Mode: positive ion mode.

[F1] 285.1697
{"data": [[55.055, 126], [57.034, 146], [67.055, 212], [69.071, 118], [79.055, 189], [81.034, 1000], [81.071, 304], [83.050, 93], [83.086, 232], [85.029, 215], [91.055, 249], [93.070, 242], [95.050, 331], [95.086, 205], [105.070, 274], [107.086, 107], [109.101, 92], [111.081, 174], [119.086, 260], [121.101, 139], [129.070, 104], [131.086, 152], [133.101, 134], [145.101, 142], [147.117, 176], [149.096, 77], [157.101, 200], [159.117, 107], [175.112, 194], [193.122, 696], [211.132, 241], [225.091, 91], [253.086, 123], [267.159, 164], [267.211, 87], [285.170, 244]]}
Ion C15H25O5+, likely [M+H]+ of C15H24O5; structure open. Likely class: Fatty Acyls. Confidence 0.72. CE 27.5.
Possible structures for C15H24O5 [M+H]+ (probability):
- 0.11 O=C(CCCCCCCc1ccco1)OCC(O)CO (in silico)
- 0.10 CCC=CCC1C(=O)CCC1CC(=O)OCC(O)CO
- 0.79 none of these
Assigned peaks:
- 55.055: C4H7+
- 57.034: C3H5O+
- 67.055: C5H7+
- 69.071: C5H9+
- 79.055: C6H7+
- 81.034: C5H5O+
- 81.071: C6H9+
- 83.050: C5H7O+
- 83.086: C6H11+
- 85.029: C4H5O2+
- 91.055: C7H7+
- 93.070: C7H9+
- 95.050: C6H7O+
- 95.086: C7H11+
- 105.070: C8H9+
- 107.086: C8H11+
- 109.101: C8H13+
- 111.081: C7H11O+
- 119.086: C9H11+
- 121.101: C9H13+
- 129.070: C10H9+
- 131.086: C10H11+
- 133.101: C10H13+
- 145.101: C11H13+
- 147.117: C11H15+
- 149.096: C10H13O+
- 157.101: C12H13+
- 159.117: C12H15+
- 175.112: C12H15O+
- 193.122: C12H17O2+
- 267.159: C15H23O4+
- 285.170: C15H25O5+ (precursor)

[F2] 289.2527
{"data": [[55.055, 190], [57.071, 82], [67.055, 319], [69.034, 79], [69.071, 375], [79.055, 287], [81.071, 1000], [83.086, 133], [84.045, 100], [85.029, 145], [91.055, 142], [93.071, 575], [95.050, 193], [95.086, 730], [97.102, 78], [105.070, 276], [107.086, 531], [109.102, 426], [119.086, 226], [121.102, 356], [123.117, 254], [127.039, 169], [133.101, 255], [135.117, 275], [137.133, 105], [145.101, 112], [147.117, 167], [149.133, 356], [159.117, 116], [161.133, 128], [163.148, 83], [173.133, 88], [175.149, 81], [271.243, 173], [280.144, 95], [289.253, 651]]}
The ion is C20H33O+. Confidence 1.00. CE 27.5.
Assigned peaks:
- 55.055: C4H7+
- 57.071: C4H9+
- 67.055: C5H7+
- 69.034: C4H5O+
- 69.071: C5H9+
- 79.055: C6H7+
- 81.071: C6H9+
- 83.086: C6H11+
- 91.055: C7H7+
- 93.071: C7H9+
- 95.050: C6H7O+
- 95.086: C7H11+
- 97.102: C7H13+
- 105.070: C8H9+
- 107.086: C8H11+
- 109.102: C8H13+
- 119.086: C9H11+
- 121.102: C9H13+
- 123.117: C9H15+
- 133.101: C10H13+
- 135.117: C10H15+
- 137.133: C10H17+
- 145.101: C11H13+
- 147.117: C11H15+
- 149.133: C11H17+
- 159.117: C12H15+
- 161.133: C12H17+
- 163.148: C12H19+
- 173.133: C13H17+
- 175.149: C13H19+
- 271.243: C20H31+
- 289.253: C20H33O+ (precursor)

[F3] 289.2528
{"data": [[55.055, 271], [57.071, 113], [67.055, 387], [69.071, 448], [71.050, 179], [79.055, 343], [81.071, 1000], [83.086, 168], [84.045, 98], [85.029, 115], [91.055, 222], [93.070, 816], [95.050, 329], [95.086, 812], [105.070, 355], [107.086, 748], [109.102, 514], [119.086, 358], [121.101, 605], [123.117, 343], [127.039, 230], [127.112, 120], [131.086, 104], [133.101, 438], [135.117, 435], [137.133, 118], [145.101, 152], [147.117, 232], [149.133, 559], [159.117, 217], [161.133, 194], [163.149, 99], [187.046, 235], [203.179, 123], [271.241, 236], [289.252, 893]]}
The ion is C20H33O+. Likely class: Prenol lipids. Confidence 1.00. CE 27.5.
Assigned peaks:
- 55.055: C4H7+
- 57.071: C4H9+
- 67.055: C5H7+
- 69.071: C5H9+
- 71.050: C4H7O+
- 79.055: C6H7+
- 81.071: C6H9+
- 83.086: C6H11+
- 91.055: C7H7+
- 93.070: C7H9+
- 95.050: C6H7O+
- 95.086: C7H11+
- 105.070: C8H9+
- 107.086: C8H11+
- 109.102: C8H13+
- 119.086: C9H11+
- 121.101: C9H13+
- 123.117: C9H15+
- 127.112: C8H15O+
- 131.086: C10H11+
- 133.101: C10H13+
- 135.117: C10H15+
- 137.133: C10H17+
- 145.101: C11H13+
- 147.117: C11H15+
- 149.133: C11H17+
- 159.117: C12H15+
- 161.133: C12H17+
- 163.149: C12H19+
- 203.179: C15H23+
- 289.252: C20H33O+ (precursor)

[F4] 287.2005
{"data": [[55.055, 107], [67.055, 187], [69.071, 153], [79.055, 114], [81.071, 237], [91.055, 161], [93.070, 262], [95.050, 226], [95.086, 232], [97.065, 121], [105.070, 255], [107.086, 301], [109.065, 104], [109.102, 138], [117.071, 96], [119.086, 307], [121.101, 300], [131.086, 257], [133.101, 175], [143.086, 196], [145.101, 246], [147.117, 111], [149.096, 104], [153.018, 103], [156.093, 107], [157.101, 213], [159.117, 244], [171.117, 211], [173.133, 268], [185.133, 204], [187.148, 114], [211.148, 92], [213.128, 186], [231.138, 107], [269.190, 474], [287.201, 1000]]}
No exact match. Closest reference: Androsterone, CC12CCC3C(CCC4CC(O)CCC43C)C1CCC2=O ([M+H-H2O]+ 273.2213), shifted by +13.9793 (+O -H2). That gives C19H27O2+. Reads as CH2 oxidized to a carbonyl. The link is tentative. CE 27.5.
Assigned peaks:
- 55.055: C4H7+
- 67.055: C5H7+
- 69.071: C5H9+
- 79.055: C6H7+
- 81.071: C6H9+
- 91.055: C7H7+
- 93.070: C7H9+
- 95.050: C6H7O+
- 95.086: C7H11+
- 97.065: C6H9O+
- 105.070: C8H9+
- 107.086: C8H11+
- 109.065: C7H9O+
- 109.102: C8H13+
- 117.071: C9H9+
- 119.086: C9H11+
- 121.101: C9H13+
- 131.086: C10H11+
- 133.101: C10H13+
- 143.086: C11H11+
- 145.101: C11H13+
- 147.117: C11H15+
- 149.096: C10H13O+
- 157.101: C12H13+
- 159.117: C12H15+
- 171.117: C13H15+
- 173.133: C13H17+
- 185.133: C14H17+
- 187.148: C14H19+
- 213.128: C15H17O+
- 269.190: C19H25O+
- 287.201: C19H27O2+ (precursor)

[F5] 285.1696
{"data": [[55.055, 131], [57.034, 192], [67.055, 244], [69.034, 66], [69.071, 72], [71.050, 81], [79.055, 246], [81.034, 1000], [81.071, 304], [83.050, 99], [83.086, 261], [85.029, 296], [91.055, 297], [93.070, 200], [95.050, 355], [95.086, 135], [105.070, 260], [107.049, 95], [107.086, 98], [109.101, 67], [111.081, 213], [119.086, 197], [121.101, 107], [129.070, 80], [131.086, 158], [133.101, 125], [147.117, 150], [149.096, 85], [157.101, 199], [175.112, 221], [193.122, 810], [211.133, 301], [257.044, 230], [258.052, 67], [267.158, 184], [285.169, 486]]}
Ion C15H25O5+, likely [M+H]+ of C15H24O5; structure open. Likely class: Fatty Acyls. Confidence 0.73. CE 27.5.
Possible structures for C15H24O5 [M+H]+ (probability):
- 0.11 O=C(CCCCCCCc1ccco1)OCC(O)CO (in silico)
- 0.10 CCC=CCC1C(=O)CCC1CC(=O)OCC(O)CO
- 0.79 none of these
Assigned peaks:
- 55.055: C4H7+
- 57.034: C3H5O+
- 67.055: C5H7+
- 69.034: C4H5O+
- 69.071: C5H9+
- 71.050: C4H7O+
- 79.055: C6H7+
- 81.034: C5H5O+
- 81.071: C6H9+
- 83.050: C5H7O+
- 83.086: C6H11+
- 85.029: C4H5O2+
- 91.055: C7H7+
- 93.070: C7H9+
- 95.050: C6H7O+
- 95.086: C7H11+
- 105.070: C8H9+
- 107.049: C7H7O+
- 107.086: C8H11+
- 109.101: C8H13+
- 111.081: C7H11O+
- 119.086: C9H11+
- 121.101: C9H13+
- 129.070: C10H9+
- 131.086: C10H11+
- 133.101: C10H13+
- 147.117: C11H15+
- 149.096: C10H13O+
- 157.101: C12H13+
- 175.112: C12H15O+
- 193.122: C12H17O2+
- 211.133: C12H19O3+
- 285.169: C15H25O5+ (precursor)

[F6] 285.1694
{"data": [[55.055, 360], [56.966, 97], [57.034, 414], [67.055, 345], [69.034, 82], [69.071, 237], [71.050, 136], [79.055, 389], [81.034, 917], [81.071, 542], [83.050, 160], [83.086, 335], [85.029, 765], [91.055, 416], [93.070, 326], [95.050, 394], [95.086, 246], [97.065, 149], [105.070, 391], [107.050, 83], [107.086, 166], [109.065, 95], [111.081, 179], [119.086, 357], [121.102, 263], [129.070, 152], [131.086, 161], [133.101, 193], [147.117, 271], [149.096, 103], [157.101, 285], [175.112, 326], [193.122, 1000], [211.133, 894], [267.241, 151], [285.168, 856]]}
Not annotated. CE 27.5.

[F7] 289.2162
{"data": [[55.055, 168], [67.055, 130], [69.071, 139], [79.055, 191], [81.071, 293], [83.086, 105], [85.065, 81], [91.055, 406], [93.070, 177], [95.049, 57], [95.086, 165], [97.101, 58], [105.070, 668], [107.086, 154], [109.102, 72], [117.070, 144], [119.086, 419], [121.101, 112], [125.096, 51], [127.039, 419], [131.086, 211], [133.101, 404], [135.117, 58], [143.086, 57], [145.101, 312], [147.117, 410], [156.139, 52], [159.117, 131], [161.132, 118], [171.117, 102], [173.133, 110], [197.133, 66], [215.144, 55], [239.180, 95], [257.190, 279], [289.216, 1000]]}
The ion is C19H29O2+. Confidence 1.00. CE 27.5.
Assigned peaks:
- 55.055: C4H7+
- 67.055: C5H7+
- 69.071: C5H9+
- 79.055: C6H7+
- 81.071: C6H9+
- 83.086: C6H11+
- 85.065: C5H9O+
- 91.055: C7H7+
- 93.070: C7H9+
- 95.049: C6H7O+
- 95.086: C7H11+
- 97.101: C7H13+
- 105.070: C8H9+
- 107.086: C8H11+
- 109.102: C8H13+
- 117.070: C9H9+
- 119.086: C9H11+
- 121.101: C9H13+
- 125.096: C8H13O+
- 131.086: C10H11+
- 133.101: C10H13+
- 135.117: C10H15+
- 143.086: C11H11+
- 145.101: C11H13+
- 147.117: C11H15+
- 159.117: C12H15+
- 161.132: C12H17+
- 171.117: C13H15+
- 173.133: C13H17+
- 215.144: C15H19O+
- 239.180: C18H23+
- 257.190: C18H25O+
- 289.216: C19H29O2+ (precursor)

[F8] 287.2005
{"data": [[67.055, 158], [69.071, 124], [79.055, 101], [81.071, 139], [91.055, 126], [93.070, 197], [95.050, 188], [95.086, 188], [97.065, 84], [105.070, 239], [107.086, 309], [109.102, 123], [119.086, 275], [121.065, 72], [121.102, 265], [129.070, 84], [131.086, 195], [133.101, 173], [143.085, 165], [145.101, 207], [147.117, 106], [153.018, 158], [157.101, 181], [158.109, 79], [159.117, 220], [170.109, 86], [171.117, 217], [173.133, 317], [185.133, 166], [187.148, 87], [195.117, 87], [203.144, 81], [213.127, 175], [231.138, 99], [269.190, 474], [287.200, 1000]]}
The ion is C19H27O2+. Confidence 1.00. CE 27.5.
Assigned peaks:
- 67.055: C5H7+
- 69.071: C5H9+
- 79.055: C6H7+
- 81.071: C6H9+
- 91.055: C7H7+
- 93.070: C7H9+
- 95.050: C6H7O+
- 95.086: C7H11+
- 97.065: C6H9O+
- 105.070: C8H9+
- 107.086: C8H11+
- 109.102: C8H13+
- 119.086: C9H11+
- 121.065: C8H9O+
- 121.102: C9H13+
- 129.070: C10H9+
- 131.086: C10H11+
- 133.101: C10H13+
- 143.085: C11H11+
- 145.101: C11H13+
- 147.117: C11H15+
- 157.101: C12H13+
- 158.109: C12H14+•
- 159.117: C12H15+
- 170.109: C13H14+•
- 171.117: C13H15+
- 173.133: C13H17+
- 185.133: C14H17+
- 187.148: C14H19+
- 203.144: C14H19O+
- 213.127: C15H17O+
- 231.138: C15H19O2+
- 269.190: C19H25O+
- 287.200: C19H27O2+ (precursor)

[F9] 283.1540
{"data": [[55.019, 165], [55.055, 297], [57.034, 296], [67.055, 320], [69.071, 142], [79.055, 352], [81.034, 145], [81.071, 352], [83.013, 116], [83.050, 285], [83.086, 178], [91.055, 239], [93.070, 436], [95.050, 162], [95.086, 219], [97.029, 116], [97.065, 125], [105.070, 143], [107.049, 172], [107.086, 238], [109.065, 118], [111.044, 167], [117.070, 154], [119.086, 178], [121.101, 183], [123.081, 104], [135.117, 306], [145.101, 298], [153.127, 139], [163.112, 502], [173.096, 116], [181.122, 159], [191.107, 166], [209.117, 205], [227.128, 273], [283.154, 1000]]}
Ion C15H23O5+, likely [M+H]+ of C15H22O5; structure open. Confidence 0.80. CE 27.5.
Assigned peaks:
- 55.019: C3H3O+
- 55.055: C4H7+
- 57.034: C3H5O+
- 67.055: C5H7+
- 69.071: C5H9+
- 79.055: C6H7+
- 81.034: C5H5O+
- 81.071: C6H9+
- 83.013: C4H3O2+
- 83.050: C5H7O+
- 83.086: C6H11+
- 91.055: C7H7+
- 93.070: C7H9+
- 95.050: C6H7O+
- 95.086: C7H11+
- 97.029: C5H5O2+
- 97.065: C6H9O+
- 105.070: C8H9+
- 107.049: C7H7O+
- 107.086: C8H11+
- 109.065: C7H9O+
- 111.044: C6H7O2+
- 117.070: C9H9+
- 119.086: C9H11+
- 121.101: C9H13+
- 123.081: C8H11O+
- 135.117: C10H15+
- 145.101: C11H13+
- 153.127: C10H17O+
- 163.112: C11H15O+
- 173.096: C12H13O+
- 181.122: C11H17O2+
- 191.107: C12H15O2+
- 209.117: C12H17O3+
- 227.128: C12H19O4+
- 283.154: C15H23O5+ (precursor)

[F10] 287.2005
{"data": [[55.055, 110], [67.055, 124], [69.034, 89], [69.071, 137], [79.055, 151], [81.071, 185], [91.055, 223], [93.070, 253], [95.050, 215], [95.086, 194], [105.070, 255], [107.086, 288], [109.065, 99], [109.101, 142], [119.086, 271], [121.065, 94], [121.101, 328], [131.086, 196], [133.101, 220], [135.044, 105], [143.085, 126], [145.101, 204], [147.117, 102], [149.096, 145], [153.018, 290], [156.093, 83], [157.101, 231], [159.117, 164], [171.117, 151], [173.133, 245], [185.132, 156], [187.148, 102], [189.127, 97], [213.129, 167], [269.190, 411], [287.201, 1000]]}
The ion is C19H27O2+. Confidence 1.00. CE 27.5.
Assigned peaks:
- 55.055: C4H7+
- 67.055: C5H7+
- 69.034: C4H5O+
- 69.071: C5H9+
- 79.055: C6H7+
- 81.071: C6H9+
- 91.055: C7H7+
- 93.070: C7H9+
- 95.050: C6H7O+
- 95.086: C7H11+
- 105.070: C8H9+
- 107.086: C8H11+
- 109.065: C7H9O+
- 109.101: C8H13+
- 119.086: C9H11+
- 121.065: C8H9O+
- 121.101: C9H13+
- 131.086: C10H11+
- 133.101: C10H13+
- 135.044: C8H7O2+
- 143.085: C11H11+
- 145.101: C11H13+
- 147.117: C11H15+
- 149.096: C10H13O+
- 156.093: C12H12+•
- 157.101: C12H13+
- 159.117: C12H15+
- 171.117: C13H15+
- 173.133: C13H17+
- 185.132: C14H17+
- 187.148: C14H19+
- 189.127: C13H17O+
- 213.129: C15H17O+
- 269.190: C19H25O+
- 287.201: C19H27O2+ (precursor)

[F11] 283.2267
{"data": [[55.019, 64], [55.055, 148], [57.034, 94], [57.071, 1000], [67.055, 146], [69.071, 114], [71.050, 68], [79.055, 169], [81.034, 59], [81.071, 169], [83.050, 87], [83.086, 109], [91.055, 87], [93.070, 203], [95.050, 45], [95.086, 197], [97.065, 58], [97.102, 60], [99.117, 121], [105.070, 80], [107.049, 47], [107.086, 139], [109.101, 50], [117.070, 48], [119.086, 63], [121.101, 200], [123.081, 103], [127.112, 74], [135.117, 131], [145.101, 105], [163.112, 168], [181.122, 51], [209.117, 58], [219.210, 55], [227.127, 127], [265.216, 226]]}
The ion is C17H31O3+. Confidence 0.99. CE 27.5.
Assigned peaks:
- 55.019: C3H3O+
- 55.055: C4H7+
- 57.034: C3H5O+
- 57.071: C4H9+
- 67.055: C5H7+
- 69.071: C5H9+
- 71.050: C4H7O+
- 79.055: C6H7+
- 81.034: C5H5O+
- 81.071: C6H9+
- 83.050: C5H7O+
- 83.086: C6H11+
- 91.055: C7H7+
- 93.070: C7H9+
- 95.050: C6H7O+
- 95.086: C7H11+
- 97.065: C6H9O+
- 97.102: C7H13+
- 99.117: C7H15+
- 105.070: C8H9+
- 107.049: C7H7O+
- 107.086: C8H11+
- 109.101: C8H13+
- 117.070: C9H9+
- 119.086: C9H11+
- 121.101: C9H13+
- 123.081: C8H11O+
- 127.112: C8H15O+
- 135.117: C10H15+
- 145.101: C11H13+
- 181.122: C11H17O2+
- 219.210: C16H27+
- 265.216: C17H29O2+

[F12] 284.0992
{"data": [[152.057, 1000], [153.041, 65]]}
Ion C10H14N5O5+, likely [M+H]+ of C10H13N5O5; structure open. Likely class: Purine nucleosides. Confidence 0.99. CE 27.5.
Possible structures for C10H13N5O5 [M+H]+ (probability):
- 0.43 Guanosine, Nc1nc2c(ncn2C2OC(CO)C(O)C2O)c(=O)[nH]1
- 0.57 none of these
Assigned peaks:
- 152.057: C5H6N5O+
- 153.041: C5H5N4O2+

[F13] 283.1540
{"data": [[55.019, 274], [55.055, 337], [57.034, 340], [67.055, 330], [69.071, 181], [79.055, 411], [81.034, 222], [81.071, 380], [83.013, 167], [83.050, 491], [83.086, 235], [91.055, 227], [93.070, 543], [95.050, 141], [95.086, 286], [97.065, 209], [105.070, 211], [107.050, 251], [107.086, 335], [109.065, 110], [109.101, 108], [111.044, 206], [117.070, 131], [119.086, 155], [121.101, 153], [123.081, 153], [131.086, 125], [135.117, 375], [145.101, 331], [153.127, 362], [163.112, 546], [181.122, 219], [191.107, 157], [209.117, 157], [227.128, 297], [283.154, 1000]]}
Ion C15H23O5+, likely [M+H]+ of C15H22O5; structure open. Confidence 0.81. CE 27.5.
Assigned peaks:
- 55.019: C3H3O+
- 55.055: C4H7+
- 57.034: C3H5O+
- 67.055: C5H7+
- 69.071: C5H9+
- 79.055: C6H7+
- 81.034: C5H5O+
- 81.071: C6H9+
- 83.013: C4H3O2+
- 83.050: C5H7O+
- 83.086: C6H11+
- 91.055: C7H7+
- 93.070: C7H9+
- 95.050: C6H7O+
- 95.086: C7H11+
- 97.065: C6H9O+
- 105.070: C8H9+
- 107.050: C7H7O+
- 107.086: C8H11+
- 109.065: C7H9O+
- 109.101: C8H13+
- 111.044: C6H7O2+
- 117.070: C9H9+
- 119.086: C9H11+
- 121.101: C9H13+
- 123.081: C8H11O+
- 131.086: C10H11+
- 135.117: C10H15+
- 145.101: C11H13+
- 153.127: C10H17O+
- 163.112: C11H15O+
- 181.122: C11H17O2+
- 191.107: C12H15O2+
- 209.117: C12H17O3+
- 227.128: C12H19O4+
- 283.154: C15H23O5+ (precursor)

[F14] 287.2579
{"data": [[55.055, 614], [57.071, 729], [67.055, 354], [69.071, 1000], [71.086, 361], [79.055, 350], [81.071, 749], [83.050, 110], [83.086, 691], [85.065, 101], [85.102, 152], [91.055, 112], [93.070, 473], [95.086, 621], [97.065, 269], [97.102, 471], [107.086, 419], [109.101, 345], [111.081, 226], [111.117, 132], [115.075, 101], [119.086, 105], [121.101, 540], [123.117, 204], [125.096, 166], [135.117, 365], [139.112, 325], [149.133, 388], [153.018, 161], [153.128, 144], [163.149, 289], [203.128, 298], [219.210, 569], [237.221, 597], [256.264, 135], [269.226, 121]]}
Ion C17H35O3+, likely [M+H]+ of C17H34O3; structure open. Likely class: Fatty Acyls. Confidence 0.98. CE 27.5.
Possible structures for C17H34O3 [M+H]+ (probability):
- 0.05 methyl 10-hydroxyhexadecanoate, CCCCCCC(O)CCCCCCCCC(=O)OC
- 0.05 methyl 9-hydroxyhexadecanoate, CCCCCCCC(O)CCCCCCCC(=O)OC
- 0.04 Methyl 16-hydroxyhexadecanoate, COC(=O)CCCCCCCCCCCCCCCO
- 0.03 methyl 8-hydroxyhexadecanoate, CCCCCCCCC(O)CCCCCCC(=O)OC
- 0.03 methyl 7-hydroxyhexadecanoate, CCCCCCCCCC(O)CCCCCC(=O)OC
- 0.80 none of these
Assigned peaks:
- 55.055: C4H7+
- 57.071: C4H9+
- 67.055: C5H7+
- 69.071: C5H9+
- 71.086: C5H11+
- 79.055: C6H7+
- 81.071: C6H9+
- 83.050: C5H7O+
- 83.086: C6H11+
- 85.065: C5H9O+
- 85.102: C6H13+
- 91.055: C7H7+
- 93.070: C7H9+
- 95.086: C7H11+
- 97.065: C6H9O+
- 97.102: C7H13+
- 107.086: C8H11+
- 109.101: C8H13+
- 111.081: C7H11O+
- 111.117: C8H15+
- 115.075: C6H11O2+
- 119.086: C9H11+
- 121.101: C9H13+
- 123.117: C9H15+
- 125.096: C8H13O+
- 135.117: C10H15+
- 139.112: C9H15O+
- 149.133: C11H17+
- 153.128: C10H17O+
- 219.210: C16H27+
- 237.221: C16H29O+

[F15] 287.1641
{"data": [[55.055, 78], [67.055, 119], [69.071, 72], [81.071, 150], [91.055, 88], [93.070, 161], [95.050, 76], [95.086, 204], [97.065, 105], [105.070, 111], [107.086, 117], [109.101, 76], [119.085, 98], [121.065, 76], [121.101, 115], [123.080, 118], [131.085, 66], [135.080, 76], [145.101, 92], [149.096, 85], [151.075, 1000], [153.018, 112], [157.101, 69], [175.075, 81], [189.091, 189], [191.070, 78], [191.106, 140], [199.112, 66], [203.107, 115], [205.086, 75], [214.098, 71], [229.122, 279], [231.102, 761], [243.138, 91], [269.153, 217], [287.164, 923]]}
The ion is C18H23O3+. Likely class: Benzopyrans. Confidence 1.00. CE 27.5.
Assigned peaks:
- 55.055: C4H7+
- 67.055: C5H7+
- 69.071: C5H9+
- 81.071: C6H9+
- 91.055: C7H7+
- 93.070: C7H9+
- 95.050: C6H7O+
- 95.086: C7H11+
- 97.065: C6H9O+
- 105.070: C8H9+
- 107.086: C8H11+
- 109.101: C8H13+
- 119.085: C9H11+
- 121.065: C8H9O+
- 121.101: C9H13+
- 123.080: C8H11O+
- 131.085: C10H11+
- 135.080: C9H11O+
- 145.101: C11H13+
- 149.096: C10H13O+
- 151.075: C9H11O2+
- 157.101: C12H13+
- 175.075: C11H11O2+
- 189.091: C12H13O2+
- 191.070: C11H11O3+
- 191.106: C12H15O2+
- 199.112: C14H15O+
- 203.107: C13H15O2+
- 205.086: C12H13O3+
- 229.122: C15H17O2+
- 231.102: C14H15O3+
- 243.138: C16H19O2+
- 269.153: C18H21O2+
- 287.164: C18H23O3+ (precursor)

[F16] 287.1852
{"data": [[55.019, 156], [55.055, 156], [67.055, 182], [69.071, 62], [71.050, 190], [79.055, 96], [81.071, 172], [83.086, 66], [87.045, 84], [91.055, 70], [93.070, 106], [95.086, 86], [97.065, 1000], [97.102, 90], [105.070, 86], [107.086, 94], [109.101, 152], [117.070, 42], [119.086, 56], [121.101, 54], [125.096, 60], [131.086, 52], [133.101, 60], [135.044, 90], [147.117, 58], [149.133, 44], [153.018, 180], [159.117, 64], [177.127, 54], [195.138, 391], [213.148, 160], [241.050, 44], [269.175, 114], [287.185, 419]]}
The ion is C15H27O5+. Confidence 0.98. CE 27.5.
Assigned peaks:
- 55.019: C3H3O+
- 55.055: C4H7+
- 67.055: C5H7+
- 69.071: C5H9+
- 71.050: C4H7O+
- 79.055: C6H7+
- 81.071: C6H9+
- 83.086: C6H11+
- 87.045: C4H7O2+
- 91.055: C7H7+
- 93.070: C7H9+
- 95.086: C7H11+
- 97.065: C6H9O+
- 97.102: C7H13+
- 105.070: C8H9+
- 107.086: C8H11+
- 109.101: C8H13+
- 117.070: C9H9+
- 119.086: C9H11+
- 121.101: C9H13+
- 125.096: C8H13O+
- 131.086: C10H11+
- 133.101: C10H13+
- 135.044: C8H7O2+
- 147.117: C11H15+
- 149.133: C11H17+
- 159.117: C12H15+
- 177.127: C12H17O+
- 195.138: C12H19O2+
- 213.148: C12H21O3+
- 269.175: C15H25O4+
- 287.185: C15H27O5+ (precursor)

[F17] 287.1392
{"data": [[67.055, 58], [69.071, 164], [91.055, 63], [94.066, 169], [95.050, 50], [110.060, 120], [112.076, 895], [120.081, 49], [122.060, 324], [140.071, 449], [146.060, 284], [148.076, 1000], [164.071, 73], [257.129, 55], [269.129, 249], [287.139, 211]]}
Ion C16H19N2O3+, likely [M+H]+ of C16H18N2O3; structure open. Confidence 0.74. CE 27.5.
Assigned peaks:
- 67.055: C5H7+
- 69.071: C5H9+
- 91.055: C7H7+
- 94.066: C6H8N+
- 95.050: C6H7O+
- 110.060: C6H8NO+
- 112.076: C6H10NO+
- 120.081: C8H10N+
- 122.060: C7H8NO+
- 140.071: C7H10NO2+
- 146.060: C9H8NO+
- 148.076: C9H10NO+
- 164.071: C9H10NO2+
- 257.129: C15H17N2O2+
- 269.129: C16H17N2O2+
- 287.139: C16H19N2O3+ (precursor)

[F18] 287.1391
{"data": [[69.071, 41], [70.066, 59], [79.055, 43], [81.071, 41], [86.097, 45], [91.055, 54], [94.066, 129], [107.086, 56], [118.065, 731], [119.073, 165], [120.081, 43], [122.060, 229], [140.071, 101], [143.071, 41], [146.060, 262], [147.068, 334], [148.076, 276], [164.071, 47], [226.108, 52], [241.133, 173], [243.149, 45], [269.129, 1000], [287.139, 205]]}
Ion C16H19N2O3+, likely [M+H]+ of C16H18N2O3; structure open. Confidence 0.82. CE 27.5.
Assigned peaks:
- 69.071: C5H9+
- 70.066: C4H8N+
- 79.055: C6H7+
- 81.071: C6H9+
- 86.097: C5H12N+
- 91.055: C7H7+
- 94.066: C6H8N+
- 107.086: C8H11+
- 118.065: C8H8N+
- 119.073: C8H9N+•
- 120.081: C8H10N+
- 122.060: C7H8NO+
- 140.071: C7H10NO2+
- 143.071: C7H11O3+
- 146.060: C9H8NO+
- 147.068: C9H9NO+•
- 148.076: C9H10NO+
- 164.071: C9H10NO2+
- 241.133: C15H17N2O+
- 243.149: C15H19N2O+
- 269.129: C16H17N2O2+
- 287.139: C16H19N2O3+ (precursor)

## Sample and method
Study organism: Causonis japonica
Acquired on: Q Exactive
Project: Reference metabolome of Causonis japonica, several tissues, redundant spectra removed
